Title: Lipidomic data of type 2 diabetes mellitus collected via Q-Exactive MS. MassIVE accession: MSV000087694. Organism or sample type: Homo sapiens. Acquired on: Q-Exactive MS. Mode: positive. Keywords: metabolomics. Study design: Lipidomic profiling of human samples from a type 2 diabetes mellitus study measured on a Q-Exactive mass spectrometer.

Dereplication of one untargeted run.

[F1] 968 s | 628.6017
{"peaks": [[67.0536, 43, "C5H7+"], [79.0533, 36], [81.0690, 52], [82.0642, 118], [95.0844, 53], [250.2521, 76], [252.2681, 44, "C17H34N+"], [262.2522, 999], [263.2558, 62], [264.2679, 527], [265.2715, 35], [280.2628, 108], [282.2785, 48], [610.5936, 60, "C42H76NO+ (loss of H2O)"]]}
Call: Lipid: Cer 42:3;O2 (C42H79NO3, [M+H-H2O]+). Sum composition; the individual chains are not resolved.

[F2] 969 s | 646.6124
{"peaks": [[60.0451, 75, "C2H6NO+"], [67.0548, 70, "C5H7+"], [81.0704, 89, "C6H9+"], [82.0656, 145, "C5H8N+"], [95.0858, 106, "C7H11+"], [108.0214, 71], [250.2523, 85], [262.2523, 999], [263.2570, 76], [264.2679, 569], [280.2629, 160], [282.2784, 70], [366.2767, 74], [628.6179, 287]]}
Call: Cer 42:3;O2, C42H79NO3, [M+H]+; ceramide by its class-specific fragments. Only the total of carbons and double bonds is known.

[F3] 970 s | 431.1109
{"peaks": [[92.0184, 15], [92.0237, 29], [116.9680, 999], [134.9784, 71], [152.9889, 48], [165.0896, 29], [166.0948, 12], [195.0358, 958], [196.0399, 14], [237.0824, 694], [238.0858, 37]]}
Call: No annotation.

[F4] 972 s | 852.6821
{"peaks": [[60.0815, 31], [71.0735, 11], [86.0968, 174, "C5H12N+"], [104.1073, 15], [124.9997, 101, "C2H6O4P+"], [184.0729, 999, "C5H15NO4P+"], [185.0763, 28], [852.6819, 95, "precursor"]]}
Call: ether phosphatidylcholine; PC O-42:4; C50H94NO7P; [M+H]+. Sum composition; the individual chains are not resolved.

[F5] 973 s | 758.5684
{"peaks": [[60.0815, 32], [73.0473, 21], [86.0969, 158, "C5H12N+"], [91.0580, 17], [105.0337, 25], [124.9997, 87, "C2H6O4P+"], [167.0551, 18], [184.0730, 999, "C5H15NO4P+"], [185.0765, 20], [299.0621, 32], [359.0286, 14], [369.3493, 19], [564.6429, 135], [758.5650, 107, "precursor"]]}
Call: [M+H]+ of PC 34:2, C42H80NO8P (rule-based lipid annotation).

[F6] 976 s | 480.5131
{"peaks": [[57.0706, 170, "C4H9+"], [58.0657, 46, "C3H8N+"], [60.0450, 48, "C2H6NO+"], [67.0546, 28, "C5H7+"], [69.0705, 19, "C5H9+"], [71.0861, 171, "C5H11+"], [83.0495, 51, "C5H7O+"], [85.1016, 119, "C6H13+"], [92.0229, 52], [95.0857, 43, "C7H11+"], [102.0917, 16, "C5H12NO+"], [109.1010, 31, "C8H13+"], [282.3154, 17, "C19H40N+ (loss of C13H26O)"], [480.5125, 999, "precursor"]]}
Call: Ion formula C32H66NO+; adduct and structure open.
Structure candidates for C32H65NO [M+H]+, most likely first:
  N-triacontylacetamide, CCCCCCCCCCCCCCCCCCCCCCCCCCCCCCNC(C)=O, p=0.15
  N-hexadecylhexadecanamide, CCCCCCCCCCCCCCCCNC(=O)CCCCCCCCCCCCCCC, p=0.04
  other, p=0.81

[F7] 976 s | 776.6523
{"peaks": [[60.0815, 40, "C3H10N+"], [71.0734, 14], [86.0969, 166, "C5H12N+"], [92.0207, 22], [104.1072, 19], [124.9997, 84, "C2H6O4P+"], [184.0730, 999, "C5H15NO4P+"], [185.0769, 30], [776.6514, 105, "precursor"]]}
Call: Lipid: PC O-36:0 (C44H90NO7P, [M+H]+).

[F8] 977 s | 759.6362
{"peaks": [[67.0548, 32], [69.0705, 36], [81.0703, 37], [86.0968, 158, "C5H12N+"], [124.9996, 95, "C2H6O4P+"], [184.0729, 999, "C5H15NO4P+"], [185.0766, 48], [264.2677, 131], [378.3722, 56], [564.6429, 179], [565.6463, 118], [600.6064, 87], [618.6169, 159], [619.6208, 32]]}
Call: Ion formula C43H88N2O6P+; adduct and structure open.

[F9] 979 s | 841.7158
{"peaks": [[60.0814, 32], [86.0968, 186, "C5H12N+"], [104.1067, 13], [116.9680, 333], [124.9998, 86, "C2H6O4P+"], [184.0729, 999, "C5H15NO4P+"], [185.0763, 29], [195.0358, 472], [606.6879, 15], [841.7176, 45, "precursor"]]}
Call: Level 3: SM 44:2;O2 | C49H97N2O6P | [M+H]+.

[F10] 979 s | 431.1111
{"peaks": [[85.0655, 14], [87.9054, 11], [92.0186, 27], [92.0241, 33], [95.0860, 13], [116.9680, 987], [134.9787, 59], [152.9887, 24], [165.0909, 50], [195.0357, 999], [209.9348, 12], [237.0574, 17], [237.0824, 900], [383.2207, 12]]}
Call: Unassigned.

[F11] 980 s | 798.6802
{"peaks": [[67.0549, 23], [81.0703, 25], [82.0656, 72, "C5H8N+"], [95.0858, 29], [184.0730, 47], [250.2522, 78], [252.2679, 89], [264.2678, 999], [265.2712, 69], [282.2784, 92], [600.6069, 48, "C41H78NO+ (loss of C6H14O7)"], [618.6170, 144], [780.6691, 143], [781.6728, 30]]}
Call: [M+H]+ of HexCer 18:1;O2/23:0, C47H91NO8 (rule-based lipid annotation). Double-bond positions are not determined.

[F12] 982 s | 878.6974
{"peaks": [[71.0735, 15], [86.0968, 175, "C5H12N+"], [98.9841, 10], [104.1071, 16], [124.9997, 104, "C2H6O4P+"], [184.0729, 999, "C5H15NO4P+"], [185.0766, 22], [878.6978, 108, "precursor"]]}
Call: [M+H]+ of PC O-44:5, C52H96NO7P (rule-based lipid annotation).
